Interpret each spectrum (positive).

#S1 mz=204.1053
ion at 55.055, 14 C4H7+ / ion at 58.995, 21 C2H3S+ / ion at 73.011, 12 C3H5S+ / ion at 76.022, 12 C2H6NS+ / ion at 81.070, 51 C6H9+ / ion at 83.086, 13 C6H11+ / ion at 86.990, 20 C3H3OS+ / ion at 100.112, 100 C6H14N+ / ion at 105.000, 11 C3H5O2S+ (loss of C6H13N) / ion at 115.057, 20 C6H11S+ (loss of C3H7NO2) / ion at 141.073, 10 C8H13S+ (loss of CH5NO2) / ion at 158.100, 34 C8H16NS+ (loss of CH2O2) / ion at 187.079, 74 C9H15O2S+ (loss of NH3) / ion at 204.105, 29 C9H18NO2S+ precursor
Annotation: Ion C9H18NO2S+, likely [M+H]+ of C9H17NO2S; structure open. Class: Carboxylic acids and derivatives. Retention time: 2.9 min.
Chance of each structure for C9H17NO2S [M+H]+: 2-pentyl-1,3-thiazolidine-4-carboxylic acid, CCCCCC1NC(C(=O)O)CS1 27% | 2-pentan-2-yl-1,3-thiazolidine-4-carboxylic acid, CCCC(C)C1NC(C(=O)O)CS1 12% | CC(C)CCC1NC(C(=O)O)CS1 (in silico) 4% | CCC(C)CC1NC(C(=O)O)CS1 (in silico) 3% | none of these 54%

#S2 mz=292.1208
ion at 71.086, 11 C5H11+ / ion at 99.080, 31 C6H11O+ / ion at 107.085, 15 C8H11+ / ion at 117.070, 10 C9H9+ / ion at 122.027, 71 C3H8NO2S+ / ion at 132.011, 11 C4H6NO2S+ / ion at 132.065, 59 C5H10NO3+ / ion at 135.080, 23 C9H11O+ / ion at 153.091, 20 C9H13O2+ / ion at 160.060, 100 C6H10NO4+ / ion at 171.101, 23 C9H15O3+ / ion at 203.074, 38 C9H15O3S+ (loss of C3H7NO2) / ion at 274.111, 15 C12H20NO4S+ (loss of H2O) / ion at 292.120, 10 C12H22NO5S+ precursor
Annotation: Ion C12H22NO5S+, likely [M+H]+ of C12H21NO5S; structure open. Class: Carboxylic acids and derivatives. Retention time: 2.9 min.

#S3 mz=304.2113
ion at 60.081, 13 C3H10N+ / ion at 83.085, 1 / ion at 85.028, 100 C4H5O2+ / ion at 86.032, 2 / ion at 97.101, 5 C7H13+ / ion at 103.039, 2 / ion at 125.096, 8 C8H13O+ / ion at 143.107, 2 / ion at 144.101, 1 / ion at 145.049, 9 C6H9O4+ / ion at 227.129, 2 / ion at 245.138, 2 / ion at 304.211, 50 C15H30NO5+ precursor
Annotation: Fragments are those of a acylcarnitine. Mass fits CAR 8:0;O, C15H29NO5, as [M+H]+. Retention time: 2.9 min.

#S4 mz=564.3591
ion at 84.992, 1 / ion at 87.044, 15 C4H7O2+ / ion at 89.060, 100 C4H9O2+ / ion at 90.063, 1 / ion at 131.070, 2 C6H11O3+ / ion at 133.086, 57 C6H13O3+ / ion at 134.089, 2 / ion at 177.112, 13 C8H17O4+ / ion at 202.895, 1
Annotation: [M+NH4]+ of C24H50O13. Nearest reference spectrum dodecaethylene glycol, OCCOCCOCCOCCOCCOCCOCCOCCOCCOCCOCCOCCO; the fit is partial, so an isomer is as likely. Compound class: Organic oxygen compounds / Organooxygen compounds. Retention time: 2.9 min.

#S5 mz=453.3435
ion at 83.086, 5 C6H11+ / ion at 100.112, 50 C6H14N+ / ion at 111.044, 3 C6H7O2+ / ion at 128.070, 5 C6H10NO2+ / ion at 139.086, 6 C7H11N2O+ / ion at 182.154, 14 C11H20NO+ / ion at 209.165, 37 C12H21N2O+ / ion at 210.149, 35 C12H20NO2+ / ion at 226.191, 12 C12H24N3O+ / ion at 326.280, 7 C18H36N3O2+ / ion at 336.227, 9 C18H30N3O3+ / ion at 435.332, 34 C24H43N4O3+ (loss of H2O) / ion at 436.337, 4 / ion at 453.343, 100 C24H45N4O4+ precursor
Annotation: Composition C24H45N4O4+; not identified further. Class: Lactams. Retention time: 3.0 min.

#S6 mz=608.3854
ion at 67.999, 1 / ion at 70.949, 1 / ion at 73.065, 2 C4H9O+ / ion at 87.044, 14 C4H7O2+ / ion at 89.060, 100 C4H9O2+ / ion at 90.063, 1 / ion at 107.070, 2 / ion at 131.070, 2 / ion at 133.086, 58 C6H13O3+ / ion at 177.113, 11 C8H17O4+ / ion at 221.138, 2 C10H21O5+ / ion at 241.780, 2
Annotation: C26H54O14, [M+NH4]+: HO-PEG13-OH or an isomer (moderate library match). OCCOCCOCCOCCOCCOCCOCCOCCOCCOCCOCCOCCOCCO. Retention time: 3.0 min.

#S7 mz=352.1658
ion at 63.965, 1 / ion at 120.081, 100 C8H10N+ phenylalanine immonium / ion at 121.084, 2 / ion at 146.060, 6 C9H8NO+ / ion at 175.087, 2 C10H11N2O+ / ion at 188.071, 64 C11H10NO2+ / ion at 189.074, 2 / ion at 205.097, 30 C11H13N2O2+ / ion at 306.158, 2 / ion at 352.165, 6 C20H22N3O3+ precursor
Annotation: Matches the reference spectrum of H-phe-trp-oh. Formula C20H21N3O3, ion [M+H]+, structure NC(Cc1ccccc1)C(=O)NC(Cc1c[nH]c2ccccc12)C(=O)O. Class: Organic acids and derivatives > Carboxylic acids and derivatives. Retention time: 3.0 min.

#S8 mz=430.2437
ion at 81.070, 10 C6H9+ / ion at 84.081, 7 C5H10N+ / ion at 95.085, 1 / ion at 99.044, 5 C5H7O2+ / ion at 102.091, 8 C5H12NO+ / ion at 115.039, 13 C5H7O3+ / ion at 123.117, 27 C9H15+ / ion at 159.065, 26 C7H11O4+ / ion at 176.091, 6 C7H14NO4+ / ion at 216.123, 100 C10H18NO4+ / ion at 217.127, 4 / ion at 242.139, 4 / ion at 430.243, 22 C21H36NO8+ precursor
Annotation: Composition C21H36NO8+; not identified further. Class: Carboxylic acids and derivatives. Retention time: 3.1 min.

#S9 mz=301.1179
ion at 67.054, 4 / ion at 69.034, 11 C4H5O+ / ion at 81.033, 4 C5H5O+ / ion at 83.049, 6 C5H7O+ / ion at 109.101, 18 C8H13+ / ion at 129.055, 16 C6H9O3+ / ion at 173.118, 5 / ion at 227.081, 7 C13H11N2O2+ (loss of C3H6O2) / ion at 227.119, 14 C14H15N2O+ (loss of C2H2O3) / ion at 241.097, 21 C14H13N2O2+ (loss of C2H4O2) / ion at 255.113, 100 C15H15N2O2+ (loss of CH2O2) / ion at 256.095, 27 / ion at 283.106, 13 / ion at 301.120, 7 C16H17N2O4+ precursor
Annotation: Ion C16H17N2O4+, likely [M+H]+ of C16H16N2O4; structure open. Retention time: 3.3 min.
Chance of each structure for C16H16N2O4 [M+H]+: CCc1cc(=O)n(C)c2c1C(=O)C1=C(NC(O)C=C1C)C2=O 6% | COc1ccc2[nH]c3c(c2c1)CCN1C(=O)CCC31C(=O)O 5% | none of these 89%

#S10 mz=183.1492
ion at 57.070, 9 C4H9+ / ion at 58.065, 3 / ion at 60.958, 4 / ion at 72.081, 100 C4H10N+ / ion at 72.937, 8 / ion at 113.964, 12 / ion at 118.967, 15 / ion at 123.080, 4 / ion at 126.090, 3 / ion at 131.974, 3 / ion at 141.959, 3 / ion at 141.983, 4 / ion at 156.139, 8 C9H18NO+ (loss of HCN) / ion at 159.969, 2
Annotation: Composition C10H19N2O+; not identified further. Retention time: 3.4 min.

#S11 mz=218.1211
ion at 55.055, 20 C4H7+ / ion at 58.995, 18 C2H3S+ / ion at 69.070, 7 C5H9+ / ion at 76.022, 21 C2H6NS+ / ion at 86.990, 19 C3H3OS+ / ion at 87.026, 35 C4H7S+ / ion at 95.085, 70 C7H11+ / ion at 97.101, 10 C7H13+ / ion at 105.000, 8 C3H5O2S+ / ion at 114.128, 86 C7H16N+ / ion at 116.053, 7 C5H10NS+ / ion at 172.116, 43 C9H18NS+ (loss of CH2O2) / ion at 201.094, 100 C10H17O2S+ (loss of NH3) / ion at 218.121, 47 C10H20NO2S+ precursor
Annotation: Ion C10H20NO2S+, likely [M+H]+ of C10H19NO2S; structure open. Class: Carboxylic acids and derivatives. Retention time: 3.4 min.
Chance of each structure for C10H19NO2S [M+H]+: 2-hexyl-1,3-thiazolidine-4-carboxylic acid, CCCCCCC1NC(C(=O)O)CS1 38% | none of these 62%

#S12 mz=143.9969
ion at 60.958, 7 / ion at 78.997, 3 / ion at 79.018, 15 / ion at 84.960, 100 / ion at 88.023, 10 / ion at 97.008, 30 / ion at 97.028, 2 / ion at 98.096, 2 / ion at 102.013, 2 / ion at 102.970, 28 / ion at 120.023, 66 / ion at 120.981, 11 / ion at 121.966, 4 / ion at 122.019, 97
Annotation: No confident match or formula. Retention time: 3.5 min.

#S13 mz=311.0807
ion at 68.050, 8 / ion at 92.049, 5 C6H6N+ / ion at 108.044, 46 C6H6NO+ / ion at 154.061, 4 C6H8N3O2+ / ion at 155.069, 6 / ion at 156.011, 76 C6H6NO2S+ / ion at 156.077, 100 C6H10N3O2+ / ion at 157.081, 3 / ion at 173.058, 5 / ion at 218.023, 13 C6H8N3O4S+ (loss of C6H7N) / ion at 230.080, 4 / ion at 236.033, 4 / ion at 245.103, 19 C12H13N4O2+ (loss of H2O2S) / ion at 311.080, 100 C12H15N4O4S+ precursor
Annotation: Level 2: Sulfadimethoxine | C12H14N4O4S | [M+H]+ | COc1cc(NS(=O)(=O)c2ccc(N)cc2)nc(OC)n1 Could also be Sulfadoxine (COc1ncnc(NS(=O)(=O)c2ccc(N)cc2)c1OC). Compound class: Benzenoids > Benzene and substituted derivatives. Retention time: 3.6 min.

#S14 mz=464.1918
ion at 84.081, 1 / ion at 86.096, 3 / ion at 112.076, 4 C6H10NO+ / ion at 137.060, 12 C8H9O2+ / ion at 141.018, 1 / ion at 171.044, 1 / ion at 175.075, 3 / ion at 203.070, 84 C12H11O3+ / ion at 204.074, 2 / ion at 288.159, 100 C17H22NO3+ / ion at 289.162, 8 / ion at 464.191, 7 C23H30NO9+ precursor
Annotation: Ion C23H30NO9+, likely [M+H]+ of C23H29NO9; structure open. Class: Organooxygen compounds. Retention time: 3.7 min.
Chance of each structure for C23H29NO9 [M+H]+: COc1cc(C=CC=CC(=O)N2CCCCC2)ccc1OC1OC(C(=O)O)C(O)C(O)C1O (in silico) 21% | COc1ccc(C=CC=CC(=O)N2CCCCC2)cc1OC1OC(C(=O)O)C(O)C(O)C1O (in silico) 3% | none of these 76%

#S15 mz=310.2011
ion at 79.054, 3 / ion at 81.989, 2 / ion at 85.028, 100 C4H5O2+ / ion at 86.032, 3 / ion at 93.070, 8 C7H9+ / ion at 108.044, 10 C6H6NO+ / ion at 121.101, 11 C9H13+ / ion at 131.085, 3 / ion at 156.011, 12 / ion at 156.077, 18 / ion at 173.815, 2 / ion at 245.103, 3 / ion at 251.127, 5 C14H19O4+ (loss of C3H9N) / ion at 310.202, 23 C17H28NO4+ precursor
Annotation: acylcarnitine; CAR 10:3; C17H27NO4; [M+H]+. Retention time: 3.8 min.

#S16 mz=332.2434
ion at 60.081, 15 C3H10N+ / ion at 85.028, 100 C4H5O2+ / ion at 95.073, 3 / ion at 103.039, 6 C4H7O3+ / ion at 131.067, 3 / ion at 135.117, 4 / ion at 145.050, 6 C6H9O4+ / ion at 153.127, 5 C10H17O+ / ion at 167.157, 4 / ion at 195.922, 3 / ion at 220.851, 4 / ion at 255.159, 3 / ion at 291.819, 4 / ion at 332.244, 63 C17H34NO5+ precursor
Annotation: acylcarnitine; CAR 10:0;O; C17H33NO5; [M+H]+. Retention time: 3.9 min.

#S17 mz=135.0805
ion at 64.992, 1 / ion at 73.904, 1 / ion at 79.054, 2 / ion at 91.054, 1 / ion at 93.070, 4 C7H9+ (loss of C2H2O) / ion at 95.049, 16 C6H7O+ (loss of C3H4) / ion at 107.049, 100 C7H7O+ (loss of C2H4) / ion at 107.086, 8 C8H11+ (loss of CO) / ion at 108.053, 2 / ion at 135.080, 85 C9H11O+ precursor
Annotation: Composition C9H11O+; not identified further. Class: Phenol ethers. Retention time: 4.0 min.

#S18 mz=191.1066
ion at 62.991, 2 / ion at 64.885, 2 / ion at 95.875, 2 / ion at 115.080, 2 / ion at 131.086, 3 C10H11+ (loss of C2H4O2) / ion at 135.080, 4 C9H11O+ (loss of C3H4O) / ion at 145.101, 11 C11H13+ (loss of CH2O2) / ion at 147.081, 12 C10H11O+ (loss of C2H4O) / ion at 149.096, 4 C10H13O+ (loss of C2H2O) / ion at 165.091, 4 C10H13O2+ (loss of C2H2) / ion at 173.095, 4 C12H13O+ (loss of H2O) / ion at 191.107, 100 C12H15O2+ precursor
Annotation: Composition C12H15O2+; not identified further. Retention time: 4.0 min.

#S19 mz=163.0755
ion at 55.029, 6 / ion at 93.070, 10 C7H9+ (loss of C3H2O2) / ion at 100.024, 23 / ion at 107.085, 10 C8H11+ (loss of C2O2) / ion at 116.966, 14 / ion at 117.070, 66 C9H9+ (loss of CH2O2) / ion at 118.035, 9 / ion at 121.101, 8 / ion at 139.981, 23 / ion at 140.030, 41 / ion at 140.972, 7 / ion at 145.065, 100 C10H9O+ (loss of H2O) / ion at 146.067, 6 / ion at 163.075, 26 C10H11O2+ precursor
Annotation: Ion C10H11O2+, likely [M+H]+ of C10H10O2; structure open. Retention time: 4.1 min.

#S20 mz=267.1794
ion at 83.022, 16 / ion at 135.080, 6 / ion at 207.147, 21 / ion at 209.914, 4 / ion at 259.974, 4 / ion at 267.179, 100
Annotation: No confident match or formula. Retention time: 4.2 min.

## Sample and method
Sample origin: Homo sapiens
Acquired on: Q Exactive
Time: Visit1
Sampling clock time: 8:05
Clinical group: healthy baseline
Method: C18 positive mode Q Exactive
Material: blood plasma
Extract: methanol-water (4:1)
Study: ONR Primary - Human-Plasma
Repository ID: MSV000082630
